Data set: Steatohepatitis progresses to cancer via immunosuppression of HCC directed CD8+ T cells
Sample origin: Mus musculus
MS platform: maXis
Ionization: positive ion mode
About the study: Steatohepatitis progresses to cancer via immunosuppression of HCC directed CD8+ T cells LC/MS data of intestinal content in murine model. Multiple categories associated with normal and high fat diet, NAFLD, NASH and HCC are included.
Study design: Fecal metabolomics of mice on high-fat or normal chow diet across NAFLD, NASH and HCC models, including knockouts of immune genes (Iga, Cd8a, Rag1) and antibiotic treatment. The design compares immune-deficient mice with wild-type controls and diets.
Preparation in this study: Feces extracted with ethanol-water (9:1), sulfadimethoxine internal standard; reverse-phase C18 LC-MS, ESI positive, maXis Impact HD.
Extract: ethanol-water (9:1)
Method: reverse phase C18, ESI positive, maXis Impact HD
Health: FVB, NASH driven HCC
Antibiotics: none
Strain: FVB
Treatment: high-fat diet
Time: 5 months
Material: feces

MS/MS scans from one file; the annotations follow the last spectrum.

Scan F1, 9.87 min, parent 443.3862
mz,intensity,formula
83.084,5,C6H11+
107.085,8,C8H11+
109.100,4,C8H13+
119.086,6,C9H11+
123.112,4,
127.113,6,C8H15O+
133.100,5,C10H13+
135.117,9,C10H15+
137.129,7,
147.117,6,C11H15+
149.133,12,C11H17+
159.114,5,
161.134,5,
163.146,8,C12H19+
165.089,100,C10H13O2+
166.093,11,
177.160,5,
187.142,5,
188.068,9,
203.181,6,
205.092,6,
229.191,7,
246.157,4,
301.263,5,
339.219,5,
407.362,5,
425.376,42,C30H49O+ loss of H2O
426.380,9,
441.306,13,
443.386,27,C30H51O2+ (precursor)
Scan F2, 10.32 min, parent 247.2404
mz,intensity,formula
79.054,7,C6H7+
83.088,4,
84.999,4,
93.070,2,C7H9+
95.085,3,C7H11+
97.104,2,
103.005,3,
104.938,2,
105.042,2,
107.083,2,
109.092,2,
121.100,18,C9H13+
123.088,2,
123.119,2,
135.116,26,C10H15+
136.122,2,
137.132,6,C10H17+
149.132,9,C11H17+ loss of C7H14
151.143,4,
163.148,15,C12H19+ loss of C6H12
163.990,2,
165.161,9,
171.077,3,
177.160,7,
188.117,3,
190.117,4,
191.180,4,C14H23+ loss of C4H8
193.136,8,
205.194,5,C15H25+ loss of C3H6
206.142,2,
216.145,4,
247.240,100,C18H31+ (precursor)
Scan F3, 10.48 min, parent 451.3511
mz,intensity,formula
135.091,3,C8H11N2+
137.105,2,
145.074,2,
155.010,2,
163.085,8,C9H11N2O+
164.091,2,
183.039,7,C7H7N2O4+
331.309,9,C22H39N2+
345.289,4,C22H37N2O+
357.291,12,C23H37N2O+ loss of C3H10O3
358.293,3,
359.302,46,
360.307,13,
375.295,4,
387.258,2,
387.299,29,C24H39N2O2+ loss of C2H8O2
388.301,10,
403.329,2,C25H43N2O2+ loss of CH4O2
405.310,46,C24H41N2O3+ loss of C2H6O
406.310,7,
433.340,6,C26H45N2O3+ loss of H2O
449.307,3,
449.356,7,
451.353,100,C26H47N2O4+ (precursor)
Scan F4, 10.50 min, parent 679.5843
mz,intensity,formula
349.268,20,C20H38NaO3+
350.275,6,
351.285,100,
352.290,22,
Scan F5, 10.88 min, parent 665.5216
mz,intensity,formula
252.266,10,C17H34N+
294.276,11,C19H36NO+
298.273,4,C18H36NO2+
312.294,9,
495.260,4,
506.495,9,
507.496,4,
524.504,100,C33H66NO3+
525.499,38,C32H65N2O3+
526.493,5,
662.429,4,
663.335,5,
663.461,8,
663.505,9,
665.517,38,C35H74N2O7P+ (precursor)
Scan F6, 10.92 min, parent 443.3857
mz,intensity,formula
84.091,27,
95.085,68,C7H11+
109.101,37,C8H13+
121.100,51,C9H13+
123.116,82,C9H15+
127.112,37,C8H15O+
132.107,21,
133.099,28,C10H13+
135.117,57,C10H15+
136.121,28,
137.128,20,
145.098,33,
149.126,29,
165.091,40,C10H13O2+
173.126,20,
177.125,25,
187.147,41,C14H19+
189.162,38,C14H21+
191.178,26,C14H23+
201.166,20,
203.107,25,C13H15O2+
229.184,22,
231.211,29,C17H27+
257.224,32,C19H29+
301.250,21,C21H33O+
326.287,19,
398.296,20,
401.323,32,
407.369,22,C30H47+ loss of 2 H2O
425.374,100,C30H49O+ loss of H2O
426.386,29,
427.360,75,
428.372,20,
441.301,59,
441.367,48,
443.384,47,C30H51O2+ (precursor)
Scan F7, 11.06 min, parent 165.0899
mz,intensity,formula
119.086,3,C9H11+ loss of CH2O2
122.072,2,
124.088,2,
125.985,1,
137.096,11,C9H13O+ loss of CO
138.085,1,
153.086,1,
165.090,100,C10H13O2+ (precursor)
Scan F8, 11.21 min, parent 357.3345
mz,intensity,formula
81.071,12,
83.049,7,C5H7O+
83.085,22,C6H11+
85.101,4,C6H13+
97.064,5,C6H9O+
97.102,13,C7H13+
107.087,6,
109.103,4,
111.085,5,
121.102,12,C9H13+
125.132,5,C9H17+
135.114,18,
149.132,6,C11H17+
151.149,7,C11H19+
153.156,5,
163.146,6,C12H19+
211.202,6,
225.154,4,
241.207,4,
275.273,20,C20H35+ loss of C2H10O3
276.263,4,
293.285,18,C20H37O+ loss of C2H8O2
294.292,12,
295.293,6,
311.297,12,
339.326,100,C22H43O2+ loss of H2O
340.326,35,
355.258,7,
355.291,5,
Scan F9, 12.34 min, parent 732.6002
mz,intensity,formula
184.071,22,
266.284,9,C18H36N+
268.266,7,
284.293,19,C18H38NO+
302.306,7,C18H40NO2+
326.313,4,
534.524,15,C35H68NO2+
535.522,8,C39H67+
552.534,46,C35H70NO3+
553.539,13,
570.546,100,C35H72NO4+
571.550,32,
572.544,5,
729.560,7,
729.629,5,
730.524,6,
732.601,6,C41H82NO9+ (precursor)
Scan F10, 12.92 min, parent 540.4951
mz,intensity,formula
76.040,5,C2H6NO2+
81.070,6,C6H9+
85.066,5,
121.100,8,C9H13+
135.115,6,
137.127,7,
161.127,6,
204.884,4,
238.252,26,C16H32N+
250.252,100,C17H32N+
251.239,5,
251.257,7,
252.263,12,
254.242,6,
264.236,4,
268.216,5,
268.261,12,C17H34NO+
270.280,6,C17H36NO+
282.269,6,
284.295,6,C18H38NO+
286.275,5,C17H36NO2+
492.476,5,C32H62NO2+ loss of CH4O2
500.794,5,
504.467,6,
505.454,7,
506.491,14,
507.499,7,
519.478,5,
520.478,14,
522.489,61,C33H64NO3+ loss of H2O
523.491,25,
524.492,7,
537.413,9,
537.513,6,
538.529,7,
540.499,7,C33H66NO4+ (precursor)
Scan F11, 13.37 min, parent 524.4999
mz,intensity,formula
107.085,5,C8H11+
121.104,4,
135.093,5,
238.248,10,
239.260,5,
250.250,100,C17H32N+
251.234,8,C17H31O+
251.258,16,
264.266,54,C18H34N+
265.269,12,
268.265,32,C17H34NO+
269.259,6,
282.277,9,C18H36NO+
459.394,5,
488.429,5,
488.485,14,C33H62NO+ loss of 2 H2O
489.484,9,
506.493,90,C33H64NO2+ loss of H2O
507.496,24,
521.490,9,
522.501,6,
522.603,39,
524.497,5,C33H66NO3+ (precursor)
Scan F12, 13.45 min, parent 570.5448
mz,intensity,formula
81.071,2,
83.085,2,C6H11+
95.093,1,
123.119,2,
240.270,2,
254.284,4,C17H36N+
266.284,7,C18H36N+
267.285,2,
280.300,3,C19H38N+
284.293,15,C18H38NO+
285.301,2,
298.311,3,C19H40NO+
302.301,4,
310.277,2,
486.376,2,
502.473,2,
534.526,8,C35H68NO2+ loss of 2 H2O
535.537,6,
552.535,34,C35H70NO3+ loss of H2O
553.542,12,
554.534,2,
555.519,2,
567.437,7,
568.448,2,
570.545,100,C35H72NO4+ (precursor)

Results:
F1 (443.3862): The ion is C30H51O2+.
F2 (247.2404): The ion is C18H31+.
F3 (451.3511): Best formula C26H46N2O4 as [M+H]+; not identified further.
F4 (679.5843): The ion is C40H80NaO6+. Class: Fatty Acyls.
F5 (665.5216): Likely formula C35H73N2O7P ([M+H]+, ion C35H74N2O7P+). Class: Organic phosphoric acids and derivatives.
F6 (443.3857): Likely formula C30H50O2 ([M+H]+, ion C30H51O2+).
F7 (165.0899): The ion is C10H13O2+.
F8 (357.3345): Likely formula C22H44O3 ([M+H]+, ion C22H45O3+). Class: Fatty Acyls.
Chance of each structure for C22H44O3 [M+H]+: ethyl 3-hydroxy-10,17-dimethyloctadecanoate, CCOC(=O)CC(O)CCCCCCC(C)CCCCCCC(C)C, p=0.15; ethyl 3-hydroxyicosanoate, CCCCCCCCCCCCCCCCCC(O)CC(=O)OCC, p=0.07; ethyl 12-hydroxyicosanoate, CCCCCCCCC(O)CCCCCCCCCCC(=O)OCC, p=0.04; other, p=0.74
F9 (732.6002): Likely formula C41H81NO9 ([M+H]+, ion C41H82NO9+). Class: Sphingolipids.
F10 (540.4951): The ion is C33H66NO4+.
F11 (524.4999): Cer 33:1;O2, C33H65NO3, [M+H]+; ceramide by its class-specific fragments. Only the total of carbons and double bonds is known.
F12 (570.5448): [M+H]+ of Cer 35:0;O3, C35H71NO4.
